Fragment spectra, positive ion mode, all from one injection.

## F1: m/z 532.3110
317.2112: 23 | 289.2166: 30 C19H29O2+ | 271.2047: 100 C19H27O+ | 271.1685: 16 C18H23O2+ |
261.2217: 35 C18H29O+ | 253.1946: 57 C19H25+ | 227.1788: 22 C17H23+ | 225.1630: 22 C17H21+ |
197.1319: 20 C15H17+ | 147.1167: 25 C11H15+ | 107.0853: 22 C8H11+ | 95.0857: 17 C7H11+ |
85.0280: 22 C4H5O2+ | 81.0697: 20 C6H9+
Ion C26H46NO10+, likely [M+NH4]+ of C26H42O10; structure open. Estimated probability 0.99. RT 2.9 min.

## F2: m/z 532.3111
335.2208: 17 C20H31O4+ | 317.2110: 63 | 299.1999: 29 | 289.2156: 72 C19H29O2+ |
273.2213: 10 C19H29O+ | 273.1836: 13 | 271.2052: 100 C19H27O+ | 271.1718: 7 |
261.2209: 22 C18H29O+ | 253.1952: 38 C19H25+ | 197.1321: 6 C15H17+ | 167.1063: 6 |
125.0960: 5 | 85.0284: 17 C4H5O2+
[M+NH4]+ of C26H42O10; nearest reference CC1(CCOC2OC(CO)C(O)C(O)C2O)CCC23OC2(C1)C(O)CC1C(C)(C(=O)O)CCCC13C, or a close isomer. RT 2.9 min.

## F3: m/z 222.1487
217.2280: 8 | 152.9509: 9 | 148.0756: 12 C9H10NO+ (loss of C4H10O) | 120.0808: 100 C8H10N+ |
105.0698: 16 C8H9+ | 85.0646: 7 C5H9O+ | 84.9594: 3 | 57.0702: 27 C4H9+
Composition C13H20NO2+; not identified further. Estimated probability 1.00. RT 2.9 min.

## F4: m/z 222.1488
204.1377: 6 C13H18NO+ (loss of H2O) | 152.9510: 8 | 148.0754: 16 C9H10NO+ (loss of C4H10O) | 120.0807: 100 C8H10N+ |
105.0699: 10 C8H9+ | 85.0647: 12 C5H9O+ | 57.0701: 21 C4H9+
Composition C13H20NO2+; not identified further. Estimated probability 1.00. RT 2.9 min.

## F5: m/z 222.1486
152.9516: 5 | 139.0377: 2 | 130.0648: 4 | 120.0808: 100 C8H10N+ |
105.0699: 56 C8H9+ | 103.0543: 15 C8H7+ | 93.0701: 4 | 84.9600: 4 |
79.0213: 11 | 62.0186: 3 | 57.0701: 50 C4H9+
Composition C13H20NO2+; not identified further. Estimated probability 1.00. RT 2.9 min.

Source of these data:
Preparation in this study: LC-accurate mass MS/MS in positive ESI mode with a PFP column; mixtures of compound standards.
Sample metadata: run type: standard; material: mixture of reference compounds (metabolites and exposome chemicals); method: positive ESI, PFP column
Dataset: 2022 CASMI Contest - Raw Data
